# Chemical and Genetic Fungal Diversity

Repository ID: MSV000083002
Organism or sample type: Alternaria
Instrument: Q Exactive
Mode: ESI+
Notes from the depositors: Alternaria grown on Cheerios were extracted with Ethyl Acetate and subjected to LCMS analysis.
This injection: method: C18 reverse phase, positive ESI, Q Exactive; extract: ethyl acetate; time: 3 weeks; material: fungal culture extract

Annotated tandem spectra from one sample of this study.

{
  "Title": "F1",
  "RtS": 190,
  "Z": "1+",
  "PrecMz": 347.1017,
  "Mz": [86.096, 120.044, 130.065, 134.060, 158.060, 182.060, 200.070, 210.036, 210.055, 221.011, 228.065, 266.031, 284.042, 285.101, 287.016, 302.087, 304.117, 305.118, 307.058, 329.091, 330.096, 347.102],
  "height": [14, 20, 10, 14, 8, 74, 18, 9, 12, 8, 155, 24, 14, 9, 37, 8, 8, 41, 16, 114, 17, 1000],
  "ion": ["", "C7H6NO+", "C9H8N+", "C8H8NO+", "C10H8NO+", "C12H8NO+", "C12H10NO2+", "", "C13H8NO2+", "", "C13H10NO3+", "", "", "", "", "", "", "", "", "C20H13N2O3+", "", "C20H15N2O4+ precursor"]
}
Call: Ion formula C20H15N2O4+; adduct and structure open.

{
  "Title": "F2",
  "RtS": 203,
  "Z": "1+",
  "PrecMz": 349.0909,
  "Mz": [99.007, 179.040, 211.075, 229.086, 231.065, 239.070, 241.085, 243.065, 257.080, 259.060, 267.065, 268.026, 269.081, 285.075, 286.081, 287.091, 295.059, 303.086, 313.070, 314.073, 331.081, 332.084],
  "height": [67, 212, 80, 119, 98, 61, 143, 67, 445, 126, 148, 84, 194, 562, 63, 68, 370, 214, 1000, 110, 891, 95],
  "ion": ["C4H3O3+", "", "C14H11O2+", "C14H13O3+", "C13H11O4+", "C15H11O3+", "C15H13O3+", "C14H11O4+", "C15H13O4+", "C14H11O5+", "C16H11O4+", "", "C16H13O4+", "C16H13O5+", "", "C16H15O5+", "C17H11O5+", "C16H15O6+", "C17H13O6+", "", "C17H15O7+", ""]
}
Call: Likely formula C17H16O8 ([M+H]+, ion C17H17O8+).

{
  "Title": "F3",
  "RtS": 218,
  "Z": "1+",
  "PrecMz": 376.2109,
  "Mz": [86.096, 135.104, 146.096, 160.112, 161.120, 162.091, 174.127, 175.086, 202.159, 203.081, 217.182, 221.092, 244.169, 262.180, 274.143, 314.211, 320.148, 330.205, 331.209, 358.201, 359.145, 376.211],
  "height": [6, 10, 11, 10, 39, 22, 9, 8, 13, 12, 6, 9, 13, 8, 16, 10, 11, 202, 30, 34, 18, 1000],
  "ion": ["", "", "C10H12N+", "C11H14N+", "C11H15N+•", "C10H12NO+", "C12H16N+", "", "C14H20N+", "", "", "", "C16H22NO+", "", "C16H20NO3+", "C20H28NO2+", "C17H22NO5+", "C20H28NO3+", "", "C21H28NO4+", "", "C21H30NO5+ precursor"]
}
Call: Tentative composition C21H30NO5+.

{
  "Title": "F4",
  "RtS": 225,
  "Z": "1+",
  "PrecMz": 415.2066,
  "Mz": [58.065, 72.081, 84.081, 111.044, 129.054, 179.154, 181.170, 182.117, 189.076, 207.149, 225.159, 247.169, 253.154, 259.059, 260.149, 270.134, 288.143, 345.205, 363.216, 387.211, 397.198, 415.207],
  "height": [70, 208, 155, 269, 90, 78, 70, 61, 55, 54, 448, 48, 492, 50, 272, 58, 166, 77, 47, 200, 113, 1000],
  "ion": ["C3H8N+", "C4H10N+", "C5H10N+", "C6H7O2+", "C6H9O3+", "C11H19N2+", "C11H21N2+", "C10H16NO2+", "C8H13O5+", "C12H19N2O+", "C12H21N2O2+", "C16H23O2+", "C13H21N2O3+", "", "C12H22NO5+", "C13H20NO5+", "C13H22NO6+", "", "", "C18H31N2O7+", "", "C19H31N2O8+ precursor"]
}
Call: C19H31N2O8+ fits the precursor and fragments; [M+H]+ of C19H30N2O8. Structure not assigned.

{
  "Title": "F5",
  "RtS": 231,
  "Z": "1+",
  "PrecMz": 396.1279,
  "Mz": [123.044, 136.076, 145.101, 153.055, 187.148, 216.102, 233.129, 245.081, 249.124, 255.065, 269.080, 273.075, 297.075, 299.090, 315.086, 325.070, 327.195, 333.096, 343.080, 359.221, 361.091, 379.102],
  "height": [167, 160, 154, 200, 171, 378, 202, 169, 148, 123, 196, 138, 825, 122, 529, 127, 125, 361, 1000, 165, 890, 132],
  "ion": ["C7H7O2+", "", "C11H13+", "C8H9O3+", "C14H19+", "C13H14NO2+", "", "C14H13O4+", "", "C15H11O4+", "C16H13O4+", "C15H13O5+", "C17H13O5+", "C17H15O5+", "C17H15O6+", "C18H13O6+", "", "C17H17O7+", "C18H15O7+", "", "C18H17O8+", "C18H19O9+"]
}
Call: Ion formula C18H22NO9+; adduct and structure open.

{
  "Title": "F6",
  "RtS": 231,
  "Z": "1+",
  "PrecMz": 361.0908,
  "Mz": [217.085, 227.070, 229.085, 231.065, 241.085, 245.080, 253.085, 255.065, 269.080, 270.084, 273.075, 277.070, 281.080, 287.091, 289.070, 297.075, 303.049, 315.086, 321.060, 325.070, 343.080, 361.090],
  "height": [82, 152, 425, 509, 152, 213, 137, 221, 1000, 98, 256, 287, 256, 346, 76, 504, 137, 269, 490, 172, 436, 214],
  "ion": ["C13H13O3+", "C14H11O3+", "C14H13O3+", "C13H11O4+", "C15H13O3+", "C14H13O4+", "C16H13O3+", "C15H11O4+", "C16H13O4+", "", "C15H13O5+", "C14H13O6+", "C17H13O4+", "C16H15O5+", "C15H13O6+", "C17H13O5+", "C15H11O7+", "C17H15O6+", "C15H13O8+", "C18H13O6+", "C18H15O7+", "C18H17O8+ precursor"]
}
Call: Ion formula C18H17O8+; adduct and structure open.

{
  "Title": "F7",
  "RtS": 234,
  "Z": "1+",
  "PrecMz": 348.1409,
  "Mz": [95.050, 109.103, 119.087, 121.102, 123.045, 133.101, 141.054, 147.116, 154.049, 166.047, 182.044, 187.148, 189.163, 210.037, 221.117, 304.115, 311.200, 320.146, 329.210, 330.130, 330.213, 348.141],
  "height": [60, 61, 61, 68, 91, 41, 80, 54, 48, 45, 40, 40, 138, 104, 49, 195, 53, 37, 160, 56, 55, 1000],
  "ion": ["", "", "", "", "", "C10H13+", "C7H9O3+", "C11H15+", "C7H8NO3+", "C6H9NNaO3+", "C8H8NO4+", "C14H19+", "C14H21+", "C7H9NNaO5+", "C13H17O3+", "C14H19NNaO5+", "", "C15H23NNaO5+", "", "C16H21NNaO5+", "", "C16H23NNaO6+ precursor"]
}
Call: Likely formula C16H23NO6 ([M+Na]+, ion C16H23NNaO6+).

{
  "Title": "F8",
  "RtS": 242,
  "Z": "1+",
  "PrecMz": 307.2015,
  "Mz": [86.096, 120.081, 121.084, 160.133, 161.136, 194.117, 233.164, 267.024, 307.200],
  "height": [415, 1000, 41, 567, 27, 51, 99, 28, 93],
  "ion": ["C5H12N+", "C8H10N+", "", "C8H18NO2+", "", "C11H16NO2+", "C14H21N2O+", "", "C17H27N2O3+ precursor"]
}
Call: Likely formula C17H26N2O3 ([M+H]+, ion C17H27N2O3+). Likely class: Carboxylic acids and derivatives.
Candidates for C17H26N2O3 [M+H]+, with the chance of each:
  CCOC(=O)C(CC(C)C)NC(=O)C(N)Cc1ccccc1 (in silico): 20%
  something else: 80%

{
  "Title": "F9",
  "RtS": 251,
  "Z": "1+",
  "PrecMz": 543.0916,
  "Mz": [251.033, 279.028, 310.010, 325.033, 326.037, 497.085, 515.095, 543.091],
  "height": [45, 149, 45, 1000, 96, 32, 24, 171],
  "ion": ["", "", "", "C17H9O7+", "", "", "", "C29H19O11+ precursor"]
}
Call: Ion C29H19O11+; neutral C29H18O11, RDBE 21; structure open.

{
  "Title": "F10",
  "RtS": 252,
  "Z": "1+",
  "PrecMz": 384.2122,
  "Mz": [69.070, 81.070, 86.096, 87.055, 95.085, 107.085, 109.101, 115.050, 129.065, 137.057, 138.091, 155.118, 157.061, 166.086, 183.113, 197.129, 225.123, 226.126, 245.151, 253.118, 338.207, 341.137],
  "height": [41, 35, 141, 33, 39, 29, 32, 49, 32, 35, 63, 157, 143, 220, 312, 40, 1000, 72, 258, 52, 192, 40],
  "ion": ["C5H9+", "", "C5H12N+", "", "", "", "", "C4H7N2O2+", "", "", "C8H12NO+", "C8H15N2O+", "C6H9N2O3+", "C9H12NO2+", "C9H15N2O2+", "", "C11H17N2O3+", "", "", "C12H17N2O4+", "C17H28N3O4+", ""]
}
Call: Level 4: C18H29N3O6 | [M+H]+.

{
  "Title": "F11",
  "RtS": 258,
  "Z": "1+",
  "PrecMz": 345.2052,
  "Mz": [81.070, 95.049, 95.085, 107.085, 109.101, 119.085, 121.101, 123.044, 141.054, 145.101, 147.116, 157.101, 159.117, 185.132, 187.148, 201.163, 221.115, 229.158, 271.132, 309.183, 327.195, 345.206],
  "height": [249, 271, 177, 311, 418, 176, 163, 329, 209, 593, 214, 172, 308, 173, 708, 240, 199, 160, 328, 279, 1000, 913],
  "ion": ["C6H9+", "", "C7H11+", "C8H11+", "C8H13+", "C9H11+", "", "C7H7O2+", "", "C11H13+", "C11H15+", "C12H13+", "C12H15+", "C14H17+", "C14H19+", "C15H21+", "", "", "C17H19O3+", "", "C21H27O3+", "C21H29O4+ precursor"]
}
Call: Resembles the [M+H-H2O]+ spectrum of 7-hydroxy-10-(hydroxymethyl)-4,8,11,15-tetramethylbicyclo[11.2.0]pentadeca-4,8,14-trien-6-one (CC1=CC(=O)C(O)C(C)=CC(CO)C(C)CC2C=C(C)C2CC1, m/z 301.2162); the precursor differs by +CO2. Ion formula C21H29O4+. The link is tentative.

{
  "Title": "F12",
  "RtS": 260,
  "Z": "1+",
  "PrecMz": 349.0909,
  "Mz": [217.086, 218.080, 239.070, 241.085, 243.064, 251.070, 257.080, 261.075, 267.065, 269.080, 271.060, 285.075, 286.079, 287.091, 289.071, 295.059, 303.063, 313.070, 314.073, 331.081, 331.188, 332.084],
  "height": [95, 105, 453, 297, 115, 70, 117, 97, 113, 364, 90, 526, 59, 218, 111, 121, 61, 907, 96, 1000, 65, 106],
  "ion": ["C13H13O3+", "", "C15H11O3+", "C15H13O3+", "C14H11O4+", "C16H11O3+", "C15H13O4+", "C14H13O5+", "C16H11O4+", "C16H13O4+", "C15H11O5+", "C16H13O5+", "", "C16H15O5+", "C15H13O6+", "C17H11O5+", "", "C17H13O6+", "", "C17H15O7+", "", ""]
}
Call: Likely formula C17H16O8 ([M+H]+, ion C17H17O8+).

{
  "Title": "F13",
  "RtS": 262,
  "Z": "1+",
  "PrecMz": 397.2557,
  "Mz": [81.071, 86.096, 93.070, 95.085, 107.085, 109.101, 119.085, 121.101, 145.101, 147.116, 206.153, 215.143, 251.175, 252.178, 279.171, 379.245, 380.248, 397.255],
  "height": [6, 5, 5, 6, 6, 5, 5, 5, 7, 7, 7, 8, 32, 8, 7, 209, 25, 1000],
  "ion": ["", "", "", "", "", "", "", "", "", "", "", "", "", "", "", "C20H36NaO5+", "", "C20H38NaO6+ precursor"]
}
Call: Likely formula C20H38O6 ([M+Na]+, ion C20H38NaO6+). Likely class: Prenol lipids.

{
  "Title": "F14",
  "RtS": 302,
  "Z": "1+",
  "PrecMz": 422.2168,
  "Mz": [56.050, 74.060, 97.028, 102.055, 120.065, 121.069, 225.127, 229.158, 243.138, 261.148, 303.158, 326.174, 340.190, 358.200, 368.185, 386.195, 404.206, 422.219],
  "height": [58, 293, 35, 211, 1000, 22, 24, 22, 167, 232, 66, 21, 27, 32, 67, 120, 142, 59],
  "ion": ["C3H6N+", "C3H8NO+", "", "C4H8NO2+", "C4H10NO3+", "", "", "", "C16H19O2+", "", "", "", "", "C21H28NO4+", "", "C22H28NO5+", "C22H30NO6+", "C22H32NO7+ precursor"]
}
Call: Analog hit: 3-hydroxynonanoyl threonine | CCCCCCC(O)CC(=O)NC(C(=O)O)C(C)O | [M+H]+ | delta +146.0368 | +C9H6O2. Likely C22H31NO7, observed as [M+H]+. The formula is firmer than the structure.

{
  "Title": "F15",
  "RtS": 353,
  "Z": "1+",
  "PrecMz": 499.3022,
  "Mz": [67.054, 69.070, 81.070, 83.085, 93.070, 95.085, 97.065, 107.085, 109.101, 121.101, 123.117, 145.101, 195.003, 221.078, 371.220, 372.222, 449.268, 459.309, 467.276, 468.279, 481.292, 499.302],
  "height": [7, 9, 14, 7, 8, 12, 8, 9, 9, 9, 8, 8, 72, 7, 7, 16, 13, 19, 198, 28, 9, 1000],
  "ion": ["", "C5H9+", "C6H9+", "", "", "C7H11+", "", "C8H11+", "C8H13+", "", "C9H15+", "C11H13+", "", "", "", "", "", "C28H43O5+", "C27H40NaO5+", "", "C28H42NaO5+", "C28H44NaO6+ precursor"]
}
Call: Likely formula C28H44O6 ([M+Na]+, ion C28H44NaO6+).

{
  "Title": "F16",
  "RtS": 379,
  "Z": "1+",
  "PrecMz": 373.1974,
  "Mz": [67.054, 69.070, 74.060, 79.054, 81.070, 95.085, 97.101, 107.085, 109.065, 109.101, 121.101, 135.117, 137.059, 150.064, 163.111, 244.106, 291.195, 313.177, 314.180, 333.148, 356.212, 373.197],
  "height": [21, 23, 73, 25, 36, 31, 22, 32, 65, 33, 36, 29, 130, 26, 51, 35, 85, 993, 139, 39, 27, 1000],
  "ion": ["", "", "", "", "", "", "", "", "C7H9O+", "", "", "", "C8H9O2+", "", "C11H15O+", "", "C18H27O3+", "C18H26NaO3+", "", "", "", "C20H30NaO5+ precursor"]
}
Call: Likely formula C20H30O5 ([M+Na]+, ion C20H30NaO5+).

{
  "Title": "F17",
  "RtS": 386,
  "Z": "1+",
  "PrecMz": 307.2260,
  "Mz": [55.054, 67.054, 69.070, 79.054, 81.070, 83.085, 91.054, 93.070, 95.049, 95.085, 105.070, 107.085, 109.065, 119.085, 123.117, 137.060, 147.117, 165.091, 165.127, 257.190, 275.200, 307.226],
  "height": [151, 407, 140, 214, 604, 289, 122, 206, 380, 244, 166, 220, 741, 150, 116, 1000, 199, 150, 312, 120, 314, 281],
  "ion": ["C4H7+", "C5H7+", "C5H9+", "C6H7+", "C6H9+", "C6H11+", "C7H7+", "C7H9+", "C6H7O+", "C7H11+", "C8H9+", "C8H11+", "C7H9O+", "C9H11+", "C9H15+", "C8H9O2+", "C11H15+", "", "C11H17O+", "", "", "C19H31O3+ precursor"]
}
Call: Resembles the [M+H-H2O]+ spectrum of FA 18:3;O (m/z 277.2162); the precursor differs by +CH2O. Ion formula C19H31O3+. The link is tentative.

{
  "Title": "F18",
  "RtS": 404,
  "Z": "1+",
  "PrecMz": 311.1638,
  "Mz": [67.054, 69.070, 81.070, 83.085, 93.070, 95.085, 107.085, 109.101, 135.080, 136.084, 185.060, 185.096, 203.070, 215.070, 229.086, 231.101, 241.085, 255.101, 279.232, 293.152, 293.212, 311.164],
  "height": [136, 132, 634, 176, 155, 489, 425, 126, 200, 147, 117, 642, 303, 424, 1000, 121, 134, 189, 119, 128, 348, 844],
  "ion": ["C5H7+", "C5H9+", "C6H9+", "C6H11+", "C7H9+", "C7H11+", "C8H11+", "C8H13+", "C9H11O+", "", "C12H9O2+", "C13H13O+", "C12H11O3+", "C13H11O3+", "C14H13O3+", "C14H15O3+", "C15H13O3+", "C16H15O3+", "", "C20H21O2+", "", "C20H23O3+ precursor"]
}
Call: Ion formula C20H23O3+; adduct and structure open.

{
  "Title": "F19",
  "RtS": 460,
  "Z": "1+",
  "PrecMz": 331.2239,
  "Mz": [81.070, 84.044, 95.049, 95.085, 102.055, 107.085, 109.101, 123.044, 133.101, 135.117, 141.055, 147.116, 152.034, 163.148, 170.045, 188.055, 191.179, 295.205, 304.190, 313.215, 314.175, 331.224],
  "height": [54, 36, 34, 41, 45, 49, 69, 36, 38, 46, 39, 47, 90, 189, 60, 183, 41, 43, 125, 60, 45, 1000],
  "ion": ["C6H9+", "", "C6H7O+", "C7H11+", "", "C8H11+", "C8H13+", "C7H7O2+", "C10H13+", "C10H15+", "C7H9O3+", "C11H15+", "", "C12H19+", "", "", "C14H23+", "", "", "", "", "C19H32NaO3+ precursor"]
}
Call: Ion formula C19H32NaO3+; adduct and structure open. This ion alone may not settle the call.

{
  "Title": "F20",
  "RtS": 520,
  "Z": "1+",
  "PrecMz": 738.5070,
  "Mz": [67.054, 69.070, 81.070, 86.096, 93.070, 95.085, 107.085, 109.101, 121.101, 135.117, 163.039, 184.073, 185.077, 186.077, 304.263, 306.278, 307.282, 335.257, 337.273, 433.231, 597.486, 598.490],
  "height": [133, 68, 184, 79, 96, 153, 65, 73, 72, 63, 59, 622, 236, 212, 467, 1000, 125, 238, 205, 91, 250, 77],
  "ion": ["C5H7+", "C5H9+", "C6H9+", "C5H12N+", "C7H9+", "C7H11+", "C8H11+", "C8H13+", "", "C10H15+", "C9H7O3+", "C5H15NO4P+", "", "", "C20H34NO+", "C20H36NO+", "", "C21H35O3+", "C21H37O3+", "", "C39H65O4+", ""]
}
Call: Tentative composition C41H73NO8P+. Likely class: Glycerophospholipids.

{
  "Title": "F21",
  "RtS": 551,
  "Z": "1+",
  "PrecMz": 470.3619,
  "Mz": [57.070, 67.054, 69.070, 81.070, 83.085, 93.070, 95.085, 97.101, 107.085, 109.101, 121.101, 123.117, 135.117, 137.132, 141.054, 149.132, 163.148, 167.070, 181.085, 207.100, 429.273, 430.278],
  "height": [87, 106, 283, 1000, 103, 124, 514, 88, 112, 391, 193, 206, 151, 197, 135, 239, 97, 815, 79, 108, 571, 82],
  "ion": ["C4H9+", "C5H7+", "C5H9+", "C6H9+", "C6H11+", "C7H9+", "C7H11+", "C7H13+", "C8H11+", "C8H13+", "", "C9H15+", "C10H15+", "C10H17+", "C7H9O3+", "C11H17+", "C12H19+", "C9H11O3+", "C10H13O3+", "C12H15O3+", "", ""]
}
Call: Ion formula C30H48NO3+; adduct and structure open. Likely class: Prenol lipids.

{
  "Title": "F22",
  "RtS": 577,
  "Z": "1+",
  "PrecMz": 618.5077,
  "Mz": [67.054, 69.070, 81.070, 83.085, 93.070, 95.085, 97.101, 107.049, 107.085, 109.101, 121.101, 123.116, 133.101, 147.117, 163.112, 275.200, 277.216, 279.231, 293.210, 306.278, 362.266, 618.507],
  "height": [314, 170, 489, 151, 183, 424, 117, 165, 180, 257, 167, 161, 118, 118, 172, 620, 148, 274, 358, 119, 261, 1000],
  "ion": ["C5H7+", "C5H9+", "C6H9+", "C6H11+", "C7H9+", "C7H11+", "C7H13+", "C7H7O+", "C8H11+", "C8H13+", "", "C9H15+", "C10H13+", "C11H15+", "C11H15O+", "C18H27O2+", "C18H29O2+", "C18H31O2+", "C18H29O3+", "C20H36NO+", "", "C38H68NO5+ precursor"]
}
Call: Tentative composition C38H68NO5+. This ion alone may not settle the call.

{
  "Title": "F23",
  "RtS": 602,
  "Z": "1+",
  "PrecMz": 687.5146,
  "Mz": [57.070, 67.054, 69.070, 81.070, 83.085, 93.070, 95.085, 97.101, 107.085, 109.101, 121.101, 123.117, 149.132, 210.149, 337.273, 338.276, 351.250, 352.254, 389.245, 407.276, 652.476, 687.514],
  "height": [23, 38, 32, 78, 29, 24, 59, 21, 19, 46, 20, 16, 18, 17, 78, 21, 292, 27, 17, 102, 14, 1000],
  "ion": ["C4H9+", "C5H7+", "C5H9+", "C6H9+", "C6H11+", "C7H9+", "C7H11+", "C7H13+", "C8H11+", "C8H13+", "", "C9H15+", "C11H17+", "", "C21H37O3+", "", "C19H36NaO4+", "", "", "C22H40NaO5+", "", "C40H72NaO7+ precursor"]
}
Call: Likely formula C40H72O7 ([M+Na]+, ion C40H72NaO7+). This ion alone may not settle the call.

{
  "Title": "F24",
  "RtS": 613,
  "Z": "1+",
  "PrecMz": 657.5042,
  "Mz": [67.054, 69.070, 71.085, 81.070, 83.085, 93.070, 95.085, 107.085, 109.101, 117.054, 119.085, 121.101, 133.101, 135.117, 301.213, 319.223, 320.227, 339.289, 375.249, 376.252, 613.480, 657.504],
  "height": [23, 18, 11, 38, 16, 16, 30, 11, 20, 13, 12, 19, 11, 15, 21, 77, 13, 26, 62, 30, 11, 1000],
  "ion": ["C5H7+", "C5H9+", "C5H11+", "C6H9+", "C6H11+", "C7H9+", "C7H11+", "C8H11+", "C8H13+", "C5H9O3+", "C9H11+", "", "C10H13+", "C10H15+", "C18H30NaO2+", "C18H32NaO3+", "", "C21H39O3+", "C21H36NaO4+", "", "", "C39H70NaO6+ precursor"]
}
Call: Tentative composition C39H70NaO6+.

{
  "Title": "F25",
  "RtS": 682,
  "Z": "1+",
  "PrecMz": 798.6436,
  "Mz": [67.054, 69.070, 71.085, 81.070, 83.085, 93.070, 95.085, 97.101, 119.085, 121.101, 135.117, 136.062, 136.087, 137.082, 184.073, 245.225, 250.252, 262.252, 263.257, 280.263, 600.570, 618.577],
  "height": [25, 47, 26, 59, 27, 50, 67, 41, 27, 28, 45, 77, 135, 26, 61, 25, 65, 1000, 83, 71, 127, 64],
  "ion": ["", "C5H9+", "", "C6H9+", "", "C7H9+", "C7H11+", "C7H13+", "", "", "C10H15+", "", "", "", "", "", "C17H32N+", "C18H32N+", "", "C18H34NO+", "C40H74NO2+", ""]
}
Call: Likely formula C46H87NO9 ([M+H]+, ion C46H88NO9+). Likely class: Sphingolipids.
